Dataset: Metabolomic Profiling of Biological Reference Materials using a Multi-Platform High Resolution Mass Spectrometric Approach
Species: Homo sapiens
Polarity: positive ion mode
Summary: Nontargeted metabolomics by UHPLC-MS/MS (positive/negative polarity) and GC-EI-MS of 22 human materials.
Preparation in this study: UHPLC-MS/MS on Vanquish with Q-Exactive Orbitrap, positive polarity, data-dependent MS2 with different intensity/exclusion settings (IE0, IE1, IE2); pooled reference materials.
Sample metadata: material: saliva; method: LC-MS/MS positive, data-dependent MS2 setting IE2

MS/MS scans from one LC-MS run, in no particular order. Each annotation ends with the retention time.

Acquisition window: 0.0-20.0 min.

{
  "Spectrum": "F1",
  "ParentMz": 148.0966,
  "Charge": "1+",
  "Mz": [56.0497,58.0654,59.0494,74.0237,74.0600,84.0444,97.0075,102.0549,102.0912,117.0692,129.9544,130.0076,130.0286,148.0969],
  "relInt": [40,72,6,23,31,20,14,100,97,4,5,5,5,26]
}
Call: The ion is C6H14NO3+. Likely class: Carboxylic acids and derivatives. tR 3.3 min.
Fragment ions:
- 56.0497 C3H6N+ (C3H8O3 lost)
- 58.0654 C3H8N+ (C3H6O3 lost)
- 59.0494 C3H7O+ (C3H7NO2 lost)
- 74.0237 C2H4NO2+ (C4H10O lost)
- 74.0600 C3H8NO+ (C3H6O2 lost)
- 84.0444 C4H6NO+ (C2H8O2 lost)
- 102.0549 C4H8NO2+ (C2H6O lost)
- 102.0912 C5H12NO+ (CH2O2 lost)
- 148.0969 C6H14NO3+ (precursor)

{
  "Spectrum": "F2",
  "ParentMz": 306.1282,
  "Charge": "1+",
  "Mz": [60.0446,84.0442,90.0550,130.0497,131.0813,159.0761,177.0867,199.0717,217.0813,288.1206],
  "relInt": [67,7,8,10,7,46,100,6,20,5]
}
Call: Likely formula C11H19N3O7 ([M+H]+, ion C11H20N3O7+). Likely class: Carboxylic acids and derivatives. tR 2.6 min.
Fragment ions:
- 60.0446 C2H6NO+
- 84.0442 C4H6NO+
- 90.0550 C3H8NO2+
- 130.0497 C5H8NO3+
- 131.0813 C5H11N2O2+
- 159.0761 C6H11N2O3+
- 177.0867 C6H13N2O4+
- 199.0717 C8H11N2O4+
- 217.0813 C8H13N2O5+ (C3H7NO2 lost)
Ranked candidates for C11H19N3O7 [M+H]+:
- CC(NC(=O)C(CO)NC(=O)CCC(N)C(=O)O)C(=O)O (in silico): 0.18
- none of these: 0.82

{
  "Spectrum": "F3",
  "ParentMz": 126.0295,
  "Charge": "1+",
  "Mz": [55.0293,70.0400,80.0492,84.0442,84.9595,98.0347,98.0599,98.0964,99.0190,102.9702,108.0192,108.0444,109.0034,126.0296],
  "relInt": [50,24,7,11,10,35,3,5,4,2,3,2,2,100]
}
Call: Likely formula C4H3N3O2 ([M+H]+, ion C4H4N3O2+). tR 2.8 min.
Fragment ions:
- 55.0293 C2H3N2+ (C2HNO2 lost)
- 98.0347 C3H4N3O+ (CO lost)
- 99.0190 C3H3N2O2+ (HCN lost)
- 108.0192 C4H2N3O+ (H2O lost)
- 109.0034 C4HN2O2+ (NH3 lost)
- 126.0296 C4H4N3O2+ (precursor)
Ranked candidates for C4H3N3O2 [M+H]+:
- 5-iminopyrimidine-2,4-dione, N=C1C=NC(=O)NC1=O: 0.11
- NC1=NC(=O)C(=O)N=C1 (in silico): 0.04
- O=c1[nH]c2conc2[nH]1 (in silico): 0.03
- 4,6-dihydroimidazo[4,5-d][1,3]oxazol-5-one, O=c1[nH]c2ncoc2[nH]1: 0.03
- none of these: 0.79

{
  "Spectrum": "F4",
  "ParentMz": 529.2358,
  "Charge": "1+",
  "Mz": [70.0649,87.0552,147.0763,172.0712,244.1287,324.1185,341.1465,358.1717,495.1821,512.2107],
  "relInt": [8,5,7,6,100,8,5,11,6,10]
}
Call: Best ion formula, uncertain: C20H33N8O9+. tR 3.0 min.
Fragment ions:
- 70.0649 C4H8N+
- 87.0552 C3H7N2O+
- 147.0763 C5H11N2O3+
- 172.0712 C6H10N3O3+
- 244.1287 C10H18N3O4+
- 324.1185 C14H18N3O6+
- 358.1717 C14H24N5O6+
- 512.2107 C20H30N7O9+ (NH3 lost)

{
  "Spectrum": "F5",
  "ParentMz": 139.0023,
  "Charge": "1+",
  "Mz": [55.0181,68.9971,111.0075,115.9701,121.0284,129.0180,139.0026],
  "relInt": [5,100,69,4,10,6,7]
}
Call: The ion is C6H3O4+. Another ion of the same compound would help confirm this. tR 2.9 min.
Fragment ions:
- 55.0181 C3H3O+ (C3O3 lost)
- 68.9971 C3HO2+ (C3H2O2 lost)
- 111.0075 C5H3O3+ (CO lost)
- 139.0026 C6H3O4+ (precursor)

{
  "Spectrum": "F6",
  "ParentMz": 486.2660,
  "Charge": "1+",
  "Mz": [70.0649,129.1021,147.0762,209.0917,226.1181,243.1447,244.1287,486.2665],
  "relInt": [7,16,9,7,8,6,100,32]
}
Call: The ion is C20H36N7O7+. tR 2.7 min.
Fragment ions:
- 70.0649 C4H8N+
- 129.1021 C6H13N2O+
- 147.0762 C5H11N2O3+
- 209.0917 C10H13N2O3+
- 226.1181 C10H16N3O3+
- 243.1447 C10H19N4O3+
- 244.1287 C10H18N3O4+
- 486.2665 C20H36N7O7+ (precursor)

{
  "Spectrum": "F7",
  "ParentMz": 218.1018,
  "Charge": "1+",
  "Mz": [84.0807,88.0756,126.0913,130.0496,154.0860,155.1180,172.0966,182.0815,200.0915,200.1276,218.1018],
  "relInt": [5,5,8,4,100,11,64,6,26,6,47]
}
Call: Likely formula C9H15NO5 ([M+H]+, ion C9H16NO5+). Likely class: Carboxylic acids and derivatives. tR 2.6 min.
Fragment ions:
- 84.0807 C5H10N+
- 88.0756 C4H10NO+
- 126.0913 C7H12NO+ (C2H4O4 lost)
- 130.0496 C5H8NO3+ (C4H8O2 lost)
- 154.0860 C8H12NO2+ (CH2O2 + H2O lost)
- 172.0966 C8H14NO3+ (CH2O2 lost)
- 182.0815 C9H12NO3+ (2 H2O lost)
- 200.0915 C9H14NO4+ (H2O lost)
- 218.1018 C9H16NO5+ (precursor)
Ranked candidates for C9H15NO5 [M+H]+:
- CC(=O)C(C)NC(CCC(=O)O)C(=O)O (in silico): 0.18
- none of these: 0.82

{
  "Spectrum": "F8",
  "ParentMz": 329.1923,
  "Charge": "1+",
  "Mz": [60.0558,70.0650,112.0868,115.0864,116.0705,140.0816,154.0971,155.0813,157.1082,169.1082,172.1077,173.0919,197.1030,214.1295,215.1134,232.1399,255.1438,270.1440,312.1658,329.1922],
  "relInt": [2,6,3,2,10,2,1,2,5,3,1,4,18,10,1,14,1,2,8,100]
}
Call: Likely formula C13H24N6O4 ([M+H]+, ion C13H25N6O4+). Likely class: Polypeptides. tR 2.7 min.
Fragment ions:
- 70.0650 C4H8N+
- 112.0868 C5H10N3+
- 115.0864 C5H11N2O+
- 116.0705 C5H10NO2+
- 140.0816 C6H10N3O+
- 154.0971 C7H12N3O+
- 155.0813 C7H11N2O2+
- 157.1082 C6H13N4O+
- 169.1082 C7H13N4O+
- 172.1077 C7H14N3O2+
- 173.0919 C7H13N2O3+
- 197.1030 C8H13N4O2+
- 214.1295 C8H16N5O2+
- 215.1134 C8H15N4O3+
- 232.1399 C8H18N5O3+ (C5H7NO lost)
- 270.1440 C12H20N3O4+ (CH5N3 lost)
- 312.1658 C13H22N5O4+ (NH3 lost)
- 329.1922 C13H25N6O4+ (precursor)
Ranked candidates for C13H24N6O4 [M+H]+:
- Arg-Gly-Pro, NC(N)=NCCCC(N)C(=O)NCC(=O)N1CCCC1C(=O)O: 0.49
- none of these: 0.51

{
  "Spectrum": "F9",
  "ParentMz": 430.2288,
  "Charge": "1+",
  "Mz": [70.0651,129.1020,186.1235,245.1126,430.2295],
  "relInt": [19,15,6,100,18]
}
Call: Likely formula C18H31N5O7 ([M+H]+, ion C18H32N5O7+). Likely class: Polypeptides. tR 2.7 min.
Fragment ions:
- 70.0651 C4H8N+
- 129.1020 C6H13N2O+
- 186.1235 C8H16N3O2+
- 245.1126 C10H17N2O5+
- 430.2295 C18H32N5O7+ (precursor)
Ranked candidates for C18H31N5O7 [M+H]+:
- NCCCCC(NC(=O)CN)C(=O)N1CCCC1C(=O)NC(CCC(=O)O)C(=O)O (in silico): 0.19
- none of these: 0.81

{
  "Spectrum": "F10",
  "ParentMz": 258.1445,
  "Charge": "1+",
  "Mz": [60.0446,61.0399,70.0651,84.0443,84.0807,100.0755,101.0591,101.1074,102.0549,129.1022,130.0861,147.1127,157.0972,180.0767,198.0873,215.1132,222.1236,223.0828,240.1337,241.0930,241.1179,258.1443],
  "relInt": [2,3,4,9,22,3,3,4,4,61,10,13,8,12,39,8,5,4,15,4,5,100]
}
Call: The ion is C11H20N3O4+. tR 2.6 min.
Fragment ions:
- 60.0446 C2H6NO+
- 70.0651 C4H8N+
- 84.0443 C4H6NO+
- 84.0807 C5H10N+
- 100.0755 C5H10NO+
- 101.0591 C5H9O2+
- 101.1074 C5H13N2+
- 102.0549 C4H8NO2+
- 129.1022 C6H13N2O+
- 130.0861 C6H12NO2+
- 147.1127 C6H15N2O2+
- 157.0972 C7H13N2O2+
- 180.0767 C8H10N3O2+ (C3H10O2 lost)
- 198.0873 C8H12N3O3+ (C3H8O lost)
- 222.1236 C11H16N3O2+ (2 H2O lost)
- 240.1337 C11H18N3O3+ (H2O lost)
- 241.1179 C11H17N2O4+ (NH3 lost)
- 258.1443 C11H20N3O4+ (precursor)
Ranked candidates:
- H-Glu-Lys-OH, NCCCCC(NC(=O)C(N)CCC(=O)O)C(=O)O as [M+H-H2O]+: 0.09
- PyroGlu-Lys, NCCCCC(NC(=O)C1CCC(=O)N1)C(=O)O as [M+H]+: 0.06
- none of these: 0.85

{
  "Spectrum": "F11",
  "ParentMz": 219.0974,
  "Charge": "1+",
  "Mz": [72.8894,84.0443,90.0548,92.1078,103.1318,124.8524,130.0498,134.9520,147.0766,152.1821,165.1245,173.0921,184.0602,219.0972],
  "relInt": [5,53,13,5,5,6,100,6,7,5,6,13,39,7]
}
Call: Likely formula C8H14N2O5 ([M+H]+, ion C8H15N2O5+). tR 2.8 min.
Fragment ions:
- 84.0443 C4H6NO+
- 90.0548 C3H8NO2+
- 130.0498 C5H8NO3+ (C3H7NO2 lost)
- 147.0766 C5H11N2O3+ (C3H4O2 lost)
- 173.0921 C7H13N2O3+ (CH2O2 lost)
- 184.0602 C8H10NO4+ (H2O + NH3 lost)
- 219.0972 C8H15N2O5+ (precursor)
Ranked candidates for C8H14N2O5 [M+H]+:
- N-lactoylglutamine, CC(O)C(=O)NC(CCC(N)=O)C(=O)O: 0.49
- none of these: 0.51

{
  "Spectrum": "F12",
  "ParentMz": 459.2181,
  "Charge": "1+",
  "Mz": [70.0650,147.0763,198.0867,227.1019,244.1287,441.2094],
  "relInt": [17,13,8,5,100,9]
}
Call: Likely formula C18H30N6O8 ([M+H]+, ion C18H31N6O8+). Likely class: Polypeptides. tR 2.9 min.
Fragment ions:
- 70.0650 C4H8N+
- 147.0763 C5H11N2O3+
- 198.0867 C8H12N3O3+
- 227.1019 C10H15N2O4+
- 244.1287 C10H18N3O4+
- 441.2094 C18H29N6O7+ (H2O lost)
Ranked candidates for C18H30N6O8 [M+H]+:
- NC(=O)CCC(N)C(=O)NC(CO)C(=O)N1CCCC1C(=O)NC(CCC(N)=O)C(=O)O (in silico): 0.14
- none of these: 0.86

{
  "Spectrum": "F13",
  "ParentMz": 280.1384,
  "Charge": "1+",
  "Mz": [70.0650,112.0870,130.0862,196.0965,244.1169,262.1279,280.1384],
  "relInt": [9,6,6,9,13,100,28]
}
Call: Likely formula C11H21NO7 ([M+H]+, ion C11H22NO7+). Likely class: Carboxylic acids and derivatives. tR 2.7 min.
Fragment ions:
- 70.0650 C4H8N+
- 130.0862 C6H12NO2+
- 196.0965 C10H14NO3+ (CH8O4 lost)
- 244.1169 C11H18NO5+ (2 H2O lost)
- 262.1279 C11H20NO6+ (H2O lost)
- 280.1384 C11H22NO7+ (precursor)
Ranked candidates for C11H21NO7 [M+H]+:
- CC(C)C(NCC(=O)C(O)C(O)C(O)CO)C(=O)O: 0.10
- N-(1-Deoxy-1-fructosyl)valine, CC(C)C(NCC1(O)OC(CO)C(O)C1O)C(=O)O: 0.08
- N-(1-deoxy-fructopyranos-1-yl)-valine betaine, CC(C)C(NCC1(O)OCC(O)C(O)C1O)C(=O)O: 0.08
- none of these: 0.74

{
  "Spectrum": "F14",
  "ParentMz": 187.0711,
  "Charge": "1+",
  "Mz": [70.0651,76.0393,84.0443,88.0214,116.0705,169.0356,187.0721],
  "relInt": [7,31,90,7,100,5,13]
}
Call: Likely formula C7H10N2O4 ([M+H]+, ion C7H11N2O4+). tR 2.9 min.
Fragment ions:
- 70.0651 C4H8N+
- 76.0393 C2H6NO2+
- 84.0443 C4H6NO+
- 116.0705 C5H10NO2+ (C2HNO2 lost)
- 187.0721 C7H11N2O4+ (precursor)

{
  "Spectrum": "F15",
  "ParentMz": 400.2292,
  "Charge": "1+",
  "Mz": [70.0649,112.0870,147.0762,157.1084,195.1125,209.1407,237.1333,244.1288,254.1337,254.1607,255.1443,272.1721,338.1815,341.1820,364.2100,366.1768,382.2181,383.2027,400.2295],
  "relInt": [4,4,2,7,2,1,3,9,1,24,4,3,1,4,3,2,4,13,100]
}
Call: Likely formula C16H29N7O5 ([M+H]+, ion C16H30N7O5+). Likely class: Polypeptides. tR 2.6 min.
Fragment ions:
- 70.0649 C4H8N+
- 112.0870 C5H10N3+
- 147.0762 C5H11N2O3+
- 157.1084 C6H13N4O+
- 195.1125 C10H15N2O2+
- 244.1288 C10H18N3O4+
- 254.1607 C11H20N5O2+
- 255.1443 C11H19N4O3+
- 272.1721 C11H22N5O3+
- 338.1815 C15H24N5O4+ (CH6N2O lost)
- 341.1820 C15H25N4O5+ (CH5N3 lost)
- 364.2100 C16H26N7O3+ (2 H2O lost)
- 382.2181 C16H28N7O4+ (H2O lost)
- 383.2027 C16H27N6O5+ (NH3 lost)
- 400.2295 C16H30N7O5+ (precursor)
Ranked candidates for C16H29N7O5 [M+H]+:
- Arg-Pro-Gln, NC(=O)CCC(NC(=O)C1CCCN1C(=O)C(N)CCCN=C(N)N)C(=O)O: 0.49
- none of these: 0.51

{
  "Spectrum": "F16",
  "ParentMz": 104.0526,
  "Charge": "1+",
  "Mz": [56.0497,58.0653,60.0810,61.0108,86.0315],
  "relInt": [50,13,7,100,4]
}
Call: Likely formula C4H9NS ([M+H]+, ion C4H10NS+). tR 2.7 min.
Fragment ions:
- 56.0497 C3H6N+ (CH4S lost)
- 58.0653 C3H8N+ (CH2S lost)
- 60.0810 C3H10N+ (CS lost)
- 61.0108 C2H5S+ (C2H5N lost)
Ranked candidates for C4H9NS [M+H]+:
- CSCCC=N (in silico): 0.15
- 1-(methylsulfanylmethyl)aziridine, CSCN1CC1: 0.08
- N-(methylsulfanylmethyl)ethenamine, C=CNCSC: 0.07
- none of these: 0.70

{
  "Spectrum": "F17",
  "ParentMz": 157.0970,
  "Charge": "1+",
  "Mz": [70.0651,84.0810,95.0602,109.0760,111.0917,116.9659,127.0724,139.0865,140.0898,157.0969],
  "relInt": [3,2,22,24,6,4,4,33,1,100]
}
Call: Likely formula C7H12N2O2 ([M+H]+, ion C7H13N2O2+). tR 2.6 min.
Fragment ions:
- 70.0651 C4H8N+ (C3H5NO2 lost)
- 84.0810 C5H10N+ (C2H3NO2 lost)
- 95.0602 C5H7N2+ (C2H6O2 lost)
- 109.0760 C6H9N2+ (CH4O2 lost)
- 111.0917 C6H11N2+ (CH2O2 lost)
- 139.0865 C7H11N2O+ (H2O lost)
- 157.0969 C7H13N2O2+ (precursor)
Ranked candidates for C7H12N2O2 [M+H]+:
- Cn1cncc1CC(O)CO (in silico): 0.12
- Cc1[nH]cnc1CC(O)CO (in silico): 0.03
- Cn1cnc(CC(O)CO)c1 (in silico): 0.03
- none of these: 0.82

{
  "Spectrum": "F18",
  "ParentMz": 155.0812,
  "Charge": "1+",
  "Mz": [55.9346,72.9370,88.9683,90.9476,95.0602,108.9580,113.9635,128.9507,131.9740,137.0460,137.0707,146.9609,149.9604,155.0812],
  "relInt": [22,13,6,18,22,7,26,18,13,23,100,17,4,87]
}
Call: Likely formula C7H10N2O2 ([M+H]+, ion C7H11N2O2+). tR 3.0 min.
Fragment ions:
- 95.0602 C5H7N2+ (C2H4O2 lost)
- 137.0460 C7H7NO2+•
- 137.0707 C7H9N2O+ (H2O lost)
- 155.0812 C7H11N2O2+ (precursor)

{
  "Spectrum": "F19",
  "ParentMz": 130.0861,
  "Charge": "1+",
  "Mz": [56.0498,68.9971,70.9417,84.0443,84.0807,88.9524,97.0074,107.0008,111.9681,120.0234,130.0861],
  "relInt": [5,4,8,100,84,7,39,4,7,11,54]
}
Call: The ion is C6H12NO2+. tR 2.9 min.
Fragment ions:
- 56.0498 C3H6N+ (C3H6O2 lost)
- 68.9971 C3HO2+ (C3H11N lost)
- 84.0443 C4H6NO+ (C2H6O lost)
- 84.0807 C5H10N+ (CH2O2 lost)
- 130.0861 C6H12NO2+ (precursor)

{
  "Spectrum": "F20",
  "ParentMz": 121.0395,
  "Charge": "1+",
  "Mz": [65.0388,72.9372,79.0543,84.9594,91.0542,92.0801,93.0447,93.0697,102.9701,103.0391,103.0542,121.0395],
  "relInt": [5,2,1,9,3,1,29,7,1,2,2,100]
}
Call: The ion is C6H5N2O+. tR 3.7 min.
Fragment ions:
- 65.0388 C5H5+ (CN2O lost)
- 93.0447 C5H5N2+ (CO lost)
- 121.0395 C6H5N2O+ (precursor)
Ranked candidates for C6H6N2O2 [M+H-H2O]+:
- Urocanic acid, O=C(O)C=Cc1cnc[nH]1: 0.30
- none of these: 0.70

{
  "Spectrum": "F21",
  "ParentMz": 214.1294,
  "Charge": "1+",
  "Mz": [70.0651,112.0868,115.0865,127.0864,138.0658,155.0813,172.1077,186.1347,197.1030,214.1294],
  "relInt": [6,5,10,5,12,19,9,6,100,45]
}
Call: The ion is C8H16N5O2+. tR 2.7 min.
Fragment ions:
- 70.0651 C4H8N+
- 112.0868 C5H10N3+
- 115.0865 C5H11N2O+ (C3H5N3O lost)
- 127.0864 C6H11N2O+ (C2H5N3O lost)
- 138.0658 C6H8N3O+ (C2H8N2O lost)
- 155.0813 C7H11N2O2+ (CH5N3 lost)
- 172.1077 C7H14N3O2+ (CH2N2 lost)
- 186.1347 C7H16N5O+ (CO lost)
- 197.1030 C8H13N4O2+ (NH3 lost)
- 214.1294 C8H16N5O2+ (precursor)
